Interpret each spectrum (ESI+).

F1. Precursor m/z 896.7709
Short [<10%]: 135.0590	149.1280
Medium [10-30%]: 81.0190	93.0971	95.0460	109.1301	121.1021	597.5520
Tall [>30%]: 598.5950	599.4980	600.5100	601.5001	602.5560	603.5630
[M+NH4]+ of TG 54:6, C57H98O6 (rule-based lipid annotation). Eluted at 2385 s.
Peaks:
600.5100: C39H68O4+•

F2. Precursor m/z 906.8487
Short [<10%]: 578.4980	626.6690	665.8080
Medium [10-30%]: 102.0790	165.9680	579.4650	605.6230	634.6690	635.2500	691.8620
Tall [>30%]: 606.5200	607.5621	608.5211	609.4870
Composition C57H112NO6+; not identified further. Estimated probability 0.95. Eluted at 2769 s.
Peaks:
605.6230: C41H81O2+
606.5200: C38H70O5+•
607.5621: C39H75O4+
608.5211: C37H70NO5+

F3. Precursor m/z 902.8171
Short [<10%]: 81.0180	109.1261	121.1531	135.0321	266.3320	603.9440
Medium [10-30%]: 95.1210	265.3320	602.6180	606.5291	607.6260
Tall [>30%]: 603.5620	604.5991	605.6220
Composition C57H108NO6+; not identified further. Estimated probability 0.96. Eluted at 2645 s.
Peaks:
81.0180: CH5O4+
604.5991: C40H78NO2+
605.6220: C41H81O2+

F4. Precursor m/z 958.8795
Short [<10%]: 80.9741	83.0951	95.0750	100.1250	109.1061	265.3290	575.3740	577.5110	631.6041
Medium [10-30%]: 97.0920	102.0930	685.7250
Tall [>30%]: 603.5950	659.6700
Composition C61H116NO6+; not identified further. Estimated probability 0.98. Eluted at 2747 s.
Peaks:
659.6700: C45H87O2+

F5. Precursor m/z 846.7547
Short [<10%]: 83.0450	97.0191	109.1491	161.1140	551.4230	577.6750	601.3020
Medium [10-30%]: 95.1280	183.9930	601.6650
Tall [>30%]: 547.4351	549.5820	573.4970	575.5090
Composition C53H100NO6+; not identified further. Class: Glycerolipids. Estimated probability 0.93. Eluted at 2754 s.
Peaks:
547.4351: C34H59O5+
601.6650: C43H85+

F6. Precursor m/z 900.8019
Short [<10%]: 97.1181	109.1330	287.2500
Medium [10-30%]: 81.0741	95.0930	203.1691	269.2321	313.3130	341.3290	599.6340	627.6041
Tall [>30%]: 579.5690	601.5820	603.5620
Composition C57H106NO6+; not identified further. Estimated probability 0.97. Eluted at 2595 s.
Peaks:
579.5690: C38H75O3+
627.6041: C43H79O2+

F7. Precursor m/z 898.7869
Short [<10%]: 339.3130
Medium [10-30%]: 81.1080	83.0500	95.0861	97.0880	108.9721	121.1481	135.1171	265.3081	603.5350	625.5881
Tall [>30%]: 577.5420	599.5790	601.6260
Composition C57H104NO6+; not identified further. Estimated probability 0.95. Eluted at 2568 s.
Peaks:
95.0861: C7H11+
135.1171: C10H15+
601.6260: C42H81O+
603.5350: C39H71O4+
625.5881: C43H77O2+

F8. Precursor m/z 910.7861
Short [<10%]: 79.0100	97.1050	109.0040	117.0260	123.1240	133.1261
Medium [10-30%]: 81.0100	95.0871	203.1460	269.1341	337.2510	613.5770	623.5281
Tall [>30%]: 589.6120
Composition C58H104NO6+; not identified further. Class: Glycerolipids. Estimated probability 0.94. Eluted at 2470 s.
Peaks:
337.2510: C24H33O+

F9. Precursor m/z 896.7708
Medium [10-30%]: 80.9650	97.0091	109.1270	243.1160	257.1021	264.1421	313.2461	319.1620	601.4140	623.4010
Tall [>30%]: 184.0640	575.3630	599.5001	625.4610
Lipid: TG 54:6 (C57H98O6, [M+NH4]+). Sum composition; the individual chains are not resolved. Eluted at 2735 s.
Peaks:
243.1160: C19H15+
257.1021: C12H17O6+
599.5001: C39H67O4+

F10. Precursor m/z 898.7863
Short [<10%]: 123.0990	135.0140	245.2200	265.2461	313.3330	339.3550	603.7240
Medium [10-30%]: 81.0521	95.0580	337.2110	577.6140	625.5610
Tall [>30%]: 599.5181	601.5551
Composition C57H104NO6+; not identified further. Estimated probability 0.93. Eluted at 2636 s.
Peaks:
601.5551: C40H73O3+

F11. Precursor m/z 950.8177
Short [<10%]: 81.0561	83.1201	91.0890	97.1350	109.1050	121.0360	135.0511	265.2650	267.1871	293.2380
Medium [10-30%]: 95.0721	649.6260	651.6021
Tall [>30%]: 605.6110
Composition C61H108NO6+; not identified further. Estimated probability 0.95. Eluted at 2560 s.
Peaks:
649.6260: C46H81O+

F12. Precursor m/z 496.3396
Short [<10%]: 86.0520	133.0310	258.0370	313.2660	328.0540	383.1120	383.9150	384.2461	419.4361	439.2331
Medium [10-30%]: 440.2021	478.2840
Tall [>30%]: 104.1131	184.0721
Composition C24H51NO7P+; not identified further. Estimated probability 0.92. Eluted at 2546 s.
Peaks:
184.0721: C5H15NO4P+

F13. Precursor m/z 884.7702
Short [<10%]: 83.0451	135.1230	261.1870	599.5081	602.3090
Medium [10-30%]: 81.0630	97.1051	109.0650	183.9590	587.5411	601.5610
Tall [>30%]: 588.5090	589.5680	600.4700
Composition C56H102NO6+; not identified further. Estimated probability 0.98. Eluted at 2398 s.
Peaks:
109.0650: C7H9O+
588.5090: C38H68O4+•
589.5680: C43H73+

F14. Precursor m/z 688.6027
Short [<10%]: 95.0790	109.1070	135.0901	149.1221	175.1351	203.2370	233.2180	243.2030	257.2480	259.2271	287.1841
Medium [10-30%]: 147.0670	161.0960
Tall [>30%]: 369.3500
[M+NH4]+ of CE 20:5, C47H74O2 (rule-based lipid annotation). Eluted at 2403 s.
Peaks:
147.0670: C9H9NO+•
161.0960: C11H13O+
369.3500: C27H45+

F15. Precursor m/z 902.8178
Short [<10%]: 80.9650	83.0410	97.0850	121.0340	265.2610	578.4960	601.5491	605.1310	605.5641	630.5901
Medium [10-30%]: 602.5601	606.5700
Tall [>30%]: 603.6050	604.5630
Composition C57H108NO6+; not identified further. Estimated probability 0.92. Eluted at 2694 s.
Peaks:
602.5601: C40H74O3+•
603.6050: C41H79O2+
604.5630: C39H74NO3+

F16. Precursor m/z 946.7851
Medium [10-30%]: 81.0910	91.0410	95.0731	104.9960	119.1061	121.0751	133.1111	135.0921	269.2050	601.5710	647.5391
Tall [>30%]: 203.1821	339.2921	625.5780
Composition C61H104NO6+; not identified further. Estimated probability 0.95. Eluted at 2397 s.
Peaks:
119.1061: C6H15O2+
339.2921: C24H37N+•
601.5710: C44H73+
625.5780: C42H75NO2+•
647.5391: C44H71O3+

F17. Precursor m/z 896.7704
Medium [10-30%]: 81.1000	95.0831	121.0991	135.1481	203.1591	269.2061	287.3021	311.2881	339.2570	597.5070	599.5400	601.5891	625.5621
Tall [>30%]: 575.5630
Composition C57H102NO6+; not identified further. Estimated probability 0.94. Eluted at 2411 s.
Peaks:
597.5070: C36H69O6+
599.5400: C40H71O3+
601.5891: C41H77O2+

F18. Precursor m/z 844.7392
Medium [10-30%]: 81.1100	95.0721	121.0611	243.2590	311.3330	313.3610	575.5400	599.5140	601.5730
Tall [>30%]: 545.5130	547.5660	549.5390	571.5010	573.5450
Composition C53H98NO6+; not identified further. Class: Glycerolipids. Estimated probability 0.91. Eluted at 2386 s.
Peaks:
545.5130: C33H69O5+
549.5390: C40H69+
573.5450: C35H73O5+
575.5400: C38H71O3+
601.5730: C37H77O5+

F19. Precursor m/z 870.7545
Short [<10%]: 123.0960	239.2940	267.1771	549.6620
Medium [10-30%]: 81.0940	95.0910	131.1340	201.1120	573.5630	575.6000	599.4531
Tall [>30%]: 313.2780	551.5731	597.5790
Composition C55H100NO6+; not identified further. Estimated probability 0.98. Eluted at 2434 s.
Peaks:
201.1120: C10H17O4+
551.5731: C37H75O2+
597.5790: C38H77O4+
599.4531: C37H61NO5+•

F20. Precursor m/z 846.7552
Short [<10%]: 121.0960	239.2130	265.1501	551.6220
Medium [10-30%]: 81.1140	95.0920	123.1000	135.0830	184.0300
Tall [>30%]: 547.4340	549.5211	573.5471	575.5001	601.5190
Composition C53H100NO6+; not identified further. Class: Glycerolipids. Estimated probability 0.96. Eluted at 2590 s.
Peaks:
547.4340: C34H59O5+
549.5211: C36H69O3+
573.5471: C38H71NO2+•
575.5001: C37H67O4+
601.5190: C39H69O4+

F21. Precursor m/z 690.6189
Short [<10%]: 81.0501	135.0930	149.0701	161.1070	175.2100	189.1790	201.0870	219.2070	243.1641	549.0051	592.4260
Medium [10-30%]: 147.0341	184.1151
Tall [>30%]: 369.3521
CE 20:4, C47H76O2, [M+NH4]+; cholesteryl ester by its class-specific fragments. The chain is known only by its carbons and double bonds. Eluted at 2767 s.

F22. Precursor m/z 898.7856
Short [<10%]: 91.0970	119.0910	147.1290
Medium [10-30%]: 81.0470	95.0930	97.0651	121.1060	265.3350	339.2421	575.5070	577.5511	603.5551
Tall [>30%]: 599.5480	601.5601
Composition C57H104NO6+; not identified further. Estimated probability 0.97. Eluted at 2611 s.
Peaks:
97.0651: C6H9O+
603.5551: C36H75O6+

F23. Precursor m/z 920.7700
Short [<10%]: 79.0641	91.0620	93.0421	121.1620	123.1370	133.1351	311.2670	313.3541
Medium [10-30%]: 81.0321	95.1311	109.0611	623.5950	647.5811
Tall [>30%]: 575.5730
Composition C59H102NO6+; not identified further. Estimated probability 0.94. Eluted at 2383 s.
Peaks:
575.5730: C39H75O2+
623.5950: C40H79O4+
647.5811: C41H77NO4+•

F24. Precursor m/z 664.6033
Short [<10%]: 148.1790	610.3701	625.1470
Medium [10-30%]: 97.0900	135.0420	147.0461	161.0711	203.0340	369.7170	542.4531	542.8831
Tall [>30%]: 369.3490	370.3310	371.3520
[M+NH4]+ of CE 18:3, C45H74O2 (rule-based lipid annotation). Eluted at 2466 s.

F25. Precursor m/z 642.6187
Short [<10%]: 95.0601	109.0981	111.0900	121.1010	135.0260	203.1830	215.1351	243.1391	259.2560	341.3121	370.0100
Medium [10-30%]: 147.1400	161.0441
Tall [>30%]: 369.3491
Level 3: CE 16:0 | C43H76O2 | [M+NH4]+. The spectrum gives chain length, not branching or attachment site. Eluted at 2639 s.

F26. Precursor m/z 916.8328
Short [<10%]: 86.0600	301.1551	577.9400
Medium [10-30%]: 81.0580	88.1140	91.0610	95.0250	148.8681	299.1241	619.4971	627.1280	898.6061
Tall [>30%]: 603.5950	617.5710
Composition C58H110NO6+; not identified further. Class: Glycerolipids. Estimated probability 0.93. Eluted at 2709 s.
Peaks:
617.5710: C37H77O6+

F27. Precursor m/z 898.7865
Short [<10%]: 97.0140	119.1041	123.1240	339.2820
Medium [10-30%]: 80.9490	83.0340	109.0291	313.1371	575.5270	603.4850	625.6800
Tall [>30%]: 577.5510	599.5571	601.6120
Composition C57H104NO6+; not identified further. Estimated probability 0.91. Eluted at 2590 s.
Peaks:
109.0291: C6H5O2+
575.5270: C37H69NO3+•
599.5571: C37H75O5+
603.4850: C37H65NO5+•

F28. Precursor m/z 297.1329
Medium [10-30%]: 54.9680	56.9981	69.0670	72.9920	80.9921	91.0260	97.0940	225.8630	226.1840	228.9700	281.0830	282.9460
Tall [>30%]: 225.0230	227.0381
No annotation. Eluted at 2635 s.

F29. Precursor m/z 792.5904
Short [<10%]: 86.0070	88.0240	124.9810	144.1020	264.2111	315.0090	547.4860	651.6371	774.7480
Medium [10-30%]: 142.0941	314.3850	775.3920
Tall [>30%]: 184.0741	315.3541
Lipid: PC O-38:6 (C46H82NO7P, [M+H]+). Eluted at 2535 s.
Peaks:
144.1020: C7H14NO2+

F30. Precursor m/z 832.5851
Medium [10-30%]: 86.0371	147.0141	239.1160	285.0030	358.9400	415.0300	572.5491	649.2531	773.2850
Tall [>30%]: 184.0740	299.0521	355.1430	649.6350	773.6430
phosphatidylcholine; PC 40:7; C48H82NO8P; [M+H]+. Eluted at 2600 s.
Peaks:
572.5491: C39H72O2+•

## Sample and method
Source: Homo sapiens
Acquired on: Orbitrap Eclipse
Study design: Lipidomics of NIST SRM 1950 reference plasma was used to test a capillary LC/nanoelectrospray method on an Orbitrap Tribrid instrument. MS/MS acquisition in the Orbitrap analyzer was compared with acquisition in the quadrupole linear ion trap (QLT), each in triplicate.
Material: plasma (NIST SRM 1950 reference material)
Method: MS/MS in quadrupole linear ion trap
Data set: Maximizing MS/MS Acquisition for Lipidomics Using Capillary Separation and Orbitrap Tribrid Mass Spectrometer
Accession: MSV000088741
